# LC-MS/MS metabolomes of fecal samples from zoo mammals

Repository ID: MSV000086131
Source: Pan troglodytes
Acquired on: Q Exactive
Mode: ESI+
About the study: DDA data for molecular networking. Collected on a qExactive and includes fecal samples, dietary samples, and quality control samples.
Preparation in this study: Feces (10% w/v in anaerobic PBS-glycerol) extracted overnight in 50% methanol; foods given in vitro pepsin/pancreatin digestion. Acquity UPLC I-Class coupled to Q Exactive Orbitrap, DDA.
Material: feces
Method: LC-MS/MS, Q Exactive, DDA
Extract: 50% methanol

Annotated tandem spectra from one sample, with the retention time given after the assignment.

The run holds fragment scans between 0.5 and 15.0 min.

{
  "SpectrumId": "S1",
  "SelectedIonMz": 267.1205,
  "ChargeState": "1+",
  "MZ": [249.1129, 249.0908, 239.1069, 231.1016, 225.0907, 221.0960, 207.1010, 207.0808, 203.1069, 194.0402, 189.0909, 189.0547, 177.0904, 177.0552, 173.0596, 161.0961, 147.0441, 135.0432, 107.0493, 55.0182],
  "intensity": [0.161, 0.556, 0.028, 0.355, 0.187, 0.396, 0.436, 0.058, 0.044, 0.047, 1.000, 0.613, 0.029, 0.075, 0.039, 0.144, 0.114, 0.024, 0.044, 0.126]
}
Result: Likely formula C14H18O5 ([M+H]+, ion C14H19O5+). (p = 0.96). RT = 3.91 min.
Structure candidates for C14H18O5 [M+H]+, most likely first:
- CC(C)(O)C1Cc2c(ccc(CCC(=O)O)c2O)O1 (0.17)
- CC(C)(O)C1Cc2ccc(CCC(=O)O)c(O)c2O1 (0.06)
- CC(C)(O)C1Cc2cc(CCC(=O)O)c(O)cc2O1 (in silico) (0.04)
- CC1(C)Oc2cc(O)c(CCC(=O)O)cc2CC1O (0.04)
- other (0.69)
Annotated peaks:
- 249.1129 = C14H17O4+
- 231.1016 = C14H15O3+
- 207.1010 = C12H15O3+
- 203.1069 = C13H15O2+
- 189.0909 = C12H13O2+
- 189.0547 = C11H9O3+
- 177.0552 = C10H9O3+
- 161.0961 = C11H13O+
- 147.0441 = C9H7O2+
- 107.0493 = C7H7O+
- 55.0182 = C3H3O+

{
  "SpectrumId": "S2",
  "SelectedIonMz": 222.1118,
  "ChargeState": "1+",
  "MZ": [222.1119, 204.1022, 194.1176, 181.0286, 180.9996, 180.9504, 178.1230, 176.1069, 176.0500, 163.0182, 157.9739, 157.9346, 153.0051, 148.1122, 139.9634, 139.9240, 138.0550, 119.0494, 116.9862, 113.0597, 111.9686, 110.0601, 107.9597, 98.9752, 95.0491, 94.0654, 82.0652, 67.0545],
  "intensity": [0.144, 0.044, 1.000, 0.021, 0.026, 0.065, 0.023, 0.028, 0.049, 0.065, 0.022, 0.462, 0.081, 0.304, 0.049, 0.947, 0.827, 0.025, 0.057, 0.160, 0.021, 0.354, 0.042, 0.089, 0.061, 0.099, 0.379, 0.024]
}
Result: Ion formula C12H16NO3+; adduct and structure open. (p = 0.99). RT = 4.30 min.
Annotated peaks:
- 222.1119 = C12H16NO3+ precursor
- 204.1022 = C12H14NO2+
- 194.1176 = C11H16NO2+
- 148.1122 = C10H14N+
- 138.0550 = C7H8NO2+
- 113.0597 = C6H9O2+
- 110.0601 = C6H8NO+
- 95.0491 = C6H7O+
- 94.0654 = C6H8N+
- 82.0652 = C5H8N+

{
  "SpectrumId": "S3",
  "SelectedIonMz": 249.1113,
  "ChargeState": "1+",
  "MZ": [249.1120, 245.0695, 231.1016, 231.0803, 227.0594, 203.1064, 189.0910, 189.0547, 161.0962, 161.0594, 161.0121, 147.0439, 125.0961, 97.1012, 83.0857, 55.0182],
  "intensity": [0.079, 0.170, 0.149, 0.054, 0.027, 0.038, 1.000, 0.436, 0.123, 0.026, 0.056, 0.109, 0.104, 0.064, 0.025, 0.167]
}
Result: Ion formula C14H17O4+; adduct and structure open. (p = 1.00). RT = 3.91 min.
Annotated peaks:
- 249.1120 = C14H17O4+ precursor
- 231.1016 = C14H15O3+
- 189.0910 = C12H13O2+
- 189.0547 = C11H9O3+
- 161.0962 = C11H13O+
- 147.0439 = C9H7O2+
- 125.0961 = C8H13O+
- 97.1012 = C7H13+
- 55.0182 = C3H3O+

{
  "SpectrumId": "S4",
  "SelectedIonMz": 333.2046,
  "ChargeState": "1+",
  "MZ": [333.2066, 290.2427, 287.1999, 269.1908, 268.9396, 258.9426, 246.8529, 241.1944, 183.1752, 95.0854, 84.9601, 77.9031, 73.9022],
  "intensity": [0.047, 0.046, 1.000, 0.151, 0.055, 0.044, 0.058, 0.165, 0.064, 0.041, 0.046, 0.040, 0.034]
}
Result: Ion formula C20H29O4+; adduct and structure open. (p = 0.99). RT = 4.70 min.
Annotated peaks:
- 333.2066 = C20H29O4+ precursor
- 287.1999 = C19H27O2+
- 269.1908 = C19H25O+
- 241.1944 = C18H25+
- 183.1752 = C12H23O+
- 95.0854 = C7H11+

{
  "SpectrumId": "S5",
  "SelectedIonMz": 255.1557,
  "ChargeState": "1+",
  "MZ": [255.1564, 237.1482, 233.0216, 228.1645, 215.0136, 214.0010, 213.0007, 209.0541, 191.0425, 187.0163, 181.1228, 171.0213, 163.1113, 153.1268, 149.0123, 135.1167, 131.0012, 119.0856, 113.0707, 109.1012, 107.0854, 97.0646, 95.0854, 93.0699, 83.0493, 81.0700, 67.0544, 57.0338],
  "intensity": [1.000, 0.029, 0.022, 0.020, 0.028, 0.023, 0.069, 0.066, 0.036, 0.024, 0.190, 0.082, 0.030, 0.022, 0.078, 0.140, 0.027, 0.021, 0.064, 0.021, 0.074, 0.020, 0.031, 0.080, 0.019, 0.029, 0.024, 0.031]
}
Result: Likely formula C12H24O4 ([M+Na]+, ion C12H24NaO4+). This ion alone may not settle the call. (p = 0.91). RT = 4.52 min.
Annotated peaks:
- 255.1564 = C12H24NaO4+ precursor
- 181.1228 = C11H17O2+
- 163.1113 = C11H15O+
- 153.1268 = C10H17O+
- 135.1167 = C10H15+
- 119.0856 = C9H11+
- 109.1012 = C8H13+
- 107.0854 = C8H11+
- 97.0646 = C6H9O+
- 95.0854 = C7H11+
- 93.0699 = C7H9+
- 83.0493 = C5H7O+
- 81.0700 = C6H9+
- 67.0544 = C5H7+
- 57.0338 = C3H5O+

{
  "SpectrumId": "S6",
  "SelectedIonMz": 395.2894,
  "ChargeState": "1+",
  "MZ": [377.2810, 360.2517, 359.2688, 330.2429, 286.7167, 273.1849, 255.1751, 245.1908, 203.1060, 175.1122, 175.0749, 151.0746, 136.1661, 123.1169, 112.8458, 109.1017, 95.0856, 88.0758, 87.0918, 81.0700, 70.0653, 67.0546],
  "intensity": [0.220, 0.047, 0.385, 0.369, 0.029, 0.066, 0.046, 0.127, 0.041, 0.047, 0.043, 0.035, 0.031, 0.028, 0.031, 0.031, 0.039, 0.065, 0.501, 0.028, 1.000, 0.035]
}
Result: Likely formula C22H38N2O4 ([M+H]+, ion C22H39N2O4+). (p = 0.83). RT = 4.81 min.
Annotated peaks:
- 377.2810 = C22H37N2O3+
- 359.2688 = C22H35N2O2+
- 330.2429 = C21H32NO2+
- 245.1908 = C17H25O+
- 203.1060 = C13H15O2+
- 175.1122 = C12H15O+
- 175.0749 = C11H11O2+
- 88.0758 = C4H10NO+
- 87.0918 = C4H11N2+
- 70.0653 = C4H8N+

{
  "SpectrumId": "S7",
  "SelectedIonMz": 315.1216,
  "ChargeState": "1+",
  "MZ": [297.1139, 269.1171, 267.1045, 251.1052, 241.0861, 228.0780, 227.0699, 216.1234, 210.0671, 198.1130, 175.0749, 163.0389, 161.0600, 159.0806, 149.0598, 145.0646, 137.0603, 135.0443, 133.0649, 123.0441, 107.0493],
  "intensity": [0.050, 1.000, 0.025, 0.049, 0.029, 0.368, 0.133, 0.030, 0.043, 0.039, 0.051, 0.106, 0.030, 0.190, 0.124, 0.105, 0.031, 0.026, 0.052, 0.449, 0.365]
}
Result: Likely formula C18H18O5 ([M+H]+, ion C18H19O5+). (p = 0.96). RT = 4.33 min.
Annotated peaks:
- 269.1171 = C17H17O3+
- 228.0780 = C14H12O3+•
- 227.0699 = C14H11O3+
- 175.0749 = C11H11O2+
- 163.0389 = C9H7O3+
- 159.0806 = C11H11O+
- 149.0598 = C9H9O2+
- 145.0646 = C10H9O+
- 133.0649 = C9H9O+
- 123.0441 = C7H7O2+
- 107.0493 = C7H7O+
